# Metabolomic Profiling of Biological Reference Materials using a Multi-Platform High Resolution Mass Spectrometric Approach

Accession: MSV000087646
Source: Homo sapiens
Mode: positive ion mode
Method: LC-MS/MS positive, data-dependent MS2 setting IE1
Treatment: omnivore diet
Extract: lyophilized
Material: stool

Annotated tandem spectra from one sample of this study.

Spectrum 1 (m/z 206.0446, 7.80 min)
- LOW [below 10%]: 160.039 [C9H6NO2+ loss of CH2O2],116.053,80.049
- HIGH [above 30% of base peak]: 206.045 [C10H8NO4+ precursor],178.050 [C9H8NO3+ loss of CO],108.044 [C6H6NO+ loss of C4H2O3]
The ion is C10H8NO4+. Confidence 0.99.

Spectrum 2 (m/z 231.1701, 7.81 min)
- LOW [below 10%]: 214.143 [C11H20NO3+ loss of NH3],213.159 [C11H21N2O2+ loss of H2O],195.149 [C11H19N2O+ loss of 2 H2O],161.128 [C7H17N2O2+ loss of C4H6O],144.102 [C7H14NO2+ loss of C4H9NO],85.065 [C5H9O+],57.070 [C4H9+]
- MID [10-30%]: 168.138 [C10H18NO+ loss of CH5NO2],130.086 [C6H12NO2+]
- HIGH [above 30% of base peak]: 231.170 [C11H23N2O3+ precursor],147.113 [C6H15N2O2+ loss of C5H8O],129.102 [C6H13N2O+],84.081 [C5H10N+]
C11H23N2O3+; most likely C11H22N2O3 as [M+H]+. No structure assigned. Class: Carboxylic acids and derivatives. Confidence 0.99.
Ranked candidates for C11H22N2O3 [M+H]+: 6-amino-2-(3-methylbutanoylamino)hexanoic acid, CC(C)CC(=O)NC(CCCCN)C(=O)O 0.12; Lys-C5:0, CCCCC(=O)NC(CCCCN)C(=O)O (in silico) 0.12; 2-amino-6-(pentanoylamino)hexanoic acid, CCCCC(=O)NCCCCC(N)C(=O)O (in silico) 0.03; not listed 0.73

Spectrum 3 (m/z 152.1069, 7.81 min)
- LOW [below 10%]: 134.060,106.065 [C7H8N+ loss of C2H6O],96.081 [C6H10N+ loss of C3H4O]
- MID [10-30%]: 124.076 [C7H10NO+ loss of C2H4],57.070 [C4H9+ loss of C5H5NO]
- HIGH [above 30% of base peak]: 152.107 [C9H14NO+ precursor],110.060 [C6H8NO+ loss of C3H6],96.044 [C5H6NO+ loss of C4H8]
The ion is C9H14NO+. Confidence 1.00.

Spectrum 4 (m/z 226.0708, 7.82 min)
- LOW [below 10%]: 208.096,152.071 [C8H10NO2+ loss of C2H2O3]
- MID [10-30%]: 208.060 [C10H10NO4+ loss of H2O],180.113,180.065 [C9H10NO3+ loss of CH2O2],83.049 [C5H7O+],55.055 [C4H7+]
- HIGH [above 30% of base peak]: 226.073 [C10H12NO5+ precursor],126.055 [C6H8NO2+],101.060 [C5H9O2+]
C10H12NO5+; most likely C10H11NO5 as [M+H]+. No structure assigned. Confidence 0.82.

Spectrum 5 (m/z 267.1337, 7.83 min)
- LOW [below 10%]: 221.150,221.095,153.066 [C7H9N2O2+],124.087,108.044 [C6H6NO+],90.055 [C3H8NO2+],88.039 [C3H6NO2+],57.070 [C4H9+]
- MID [10-30%]: 221.128 [C12H17N2O2+ loss of CH2O2],96.044 [C5H6NO+]
- HIGH [above 30% of base peak]: 267.134 [C13H19N2O4+ precursor]
The ion is C13H19N2O4+. Class: Carboxylic acids and derivatives. Confidence 0.99.

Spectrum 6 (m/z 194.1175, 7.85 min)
- LOW [below 10%]: 177.019,152.070 [C8H10NO2+ loss of C3H6],149.060 [C9H9O2+ loss of C2H7N],144.948,135.044 [C8H7O2+ loss of C3H9N],104.077,97.894,58.065 [C3H8N+]
- MID [10-30%]: 94.065 [C6H8N+]
- HIGH [above 30% of base peak]: 194.117 [C11H16NO2+ precursor]
The ion is C11H16NO2+. Confidence 0.99.

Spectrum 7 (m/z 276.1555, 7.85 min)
- MID [10-30%]: 266.052,258.112,258.076,212.127,181.085 [C10H13O3+ loss of CH9N3O2],169.897,145.061 [C5H9N2O3+],120.081 [C8H10N+],100.019
- HIGH [above 30% of base peak]: 276.157 [C11H22N3O5+ precursor],258.143,189.123 [C8H17N2O3+ loss of C3H5NO2],143.118 [C7H15N2O+],132.102 [C6H14NO2+],117.066 [C4H9N2O2+],86.096 [C5H12N+],60.045 [C2H6NO+]
C11H22N3O5+; most likely C11H21N3O5 as [M+H]+. No structure assigned. Class: Carboxylic acids and derivatives. Confidence 0.95.
Ranked candidates for C11H21N3O5 [M+H]+: Ser-Gly-Leu, CC(C)CC(NC(=O)CNC(=O)C(N)CO)C(=O)O 0.45; Ser-Gly-Ile, CCC(C)C(NC(=O)CNC(=O)C(N)CO)C(=O)O 0.05; not listed 0.50

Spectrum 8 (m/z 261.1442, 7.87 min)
- LOW [below 10%]: 225.123 [C11H17N2O3+ loss of 2 H2O],141.066 [C6H9N2O2+],129.066 [C5H9N2O2+]
- MID [10-30%]: 102.055 [C4H8NO2+],84.044 [C4H6NO+]
- HIGH [above 30% of base peak]: 243.134 [C11H19N2O4+ loss of H2O],197.128 [C10H17N2O2+ loss of CH2O2 + H2O],132.102 [C6H14NO2+],86.096 [C5H12N+]
C11H21N2O5+; most likely C11H20N2O5 as [M+H]+. No structure assigned. Class: Carboxylic acids and derivatives. Confidence 0.97.
Ranked candidates for C11H20N2O5 [M+H]+: Glu-Leu, CC(C)CC(NC(=O)C(N)CCC(=O)O)C(=O)O 0.34; glutamylisoleucine, CCC(C)C(NC(=O)C(N)CCC(=O)O)C(=O)O 0.05; not listed 0.61

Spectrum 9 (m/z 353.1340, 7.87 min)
- LOW [below 10%]: 336.107 [C16H18NO7+ loss of NH3],318.097 [C16H16NO6+ loss of H2O + NH3],290.102 [C15H16NO5+ loss of CH5NO2],258.076 [C14H12NO4+ loss of C2H9NO3],250.162,239.101,236.092 [C12H14NO4+],235.108 [C12H15N2O3+],210.075,182.080 [C9H12NO3+],144.066 [C6H10NO3+],137.079,136.076 [C8H10NO+],130.049 [C5H8NO3+],120.081 [C8H10N+],86.096 [C5H12N+]
- MID [10-30%]: 317.111,311.123 [C14H19N2O6+ loss of C2H2O],294.096 [C14H16NO6+ loss of C2H5NO],293.113 [C14H17N2O5+ loss of C2H4O2],248.091 [C13H14NO4+],144.102 [C7H14NO2+]
- HIGH [above 30% of base peak]: 353.133 [C16H21N2O7+ precursor],335.123 [C16H19N2O6+ loss of H2O],276.086 [C14H14NO5+ loss of C2H7NO2],275.102 [C14H15N2O4+ loss of C2H6O3],263.102 [C13H15N2O4+ loss of C3H6O3],168.065 [C8H10NO3+]
The ion is C16H21N2O7+. Class: Carboxylic acids and derivatives. Confidence 0.96.

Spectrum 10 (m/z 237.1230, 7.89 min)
- LOW [below 10%]: 219.113 [C12H15N2O2+ loss of H2O],219.094,176.108 [C11H14NO+ loss of CH3NO2],158.096 [C11H12N+ loss of CH5NO3],120.081 [C8H10N+],94.065 [C6H8N+],84.081 [C5H10N+]
- MID [10-30%]: 123.055 [C6H7N2O+]
- HIGH [above 30% of base peak]: 237.124 [C12H17N2O3+ precursor],175.123 [C11H15N2+ loss of CH2O3],148.112 [C10H14N+ loss of C2H3NO3]
The ion is C12H17N2O3+. May be an in-source fragment. Confidence 1.00.

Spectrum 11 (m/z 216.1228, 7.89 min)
- LOW [below 10%]: 180.102 [C10H14NO2+ loss of 2 H2O],170.117 [C9H16NO2+ loss of CH2O2],152.107 [C9H14NO+ loss of CH2O2 + H2O],90.055 [C3H8NO2+]
- MID [10-30%]: 216.123 [C10H18NO4+ precursor],138.091 [C8H12NO+ loss of C2H6O3]
- HIGH [above 30% of base peak]: 198.112 [C10H16NO3+ loss of H2O]
C10H18NO4+; most likely C10H17NO4 as [M+H]+. No structure assigned. Confidence 0.94.

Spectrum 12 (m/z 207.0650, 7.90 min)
- LOW [below 10%]: 189.091,189.055 [C11H9O3+ loss of H2O],177.055 [C10H9O3+ loss of CH2O],175.050,165.055 [C9H9O3+ loss of C2H2O],161.045,151.075 [C9H11O2+ loss of C2O2],123.044 [C7H7O2+ loss of C4H4O2],55.018 [C3H3O+]
- MID [10-30%]: 179.070 [C10H11O3+ loss of CO]
- HIGH [above 30% of base peak]: 207.065 [C11H11O4+ precursor],161.059 [C10H9O2+ loss of CH2O2]
The ion is C11H11O4+. Confidence 1.00.
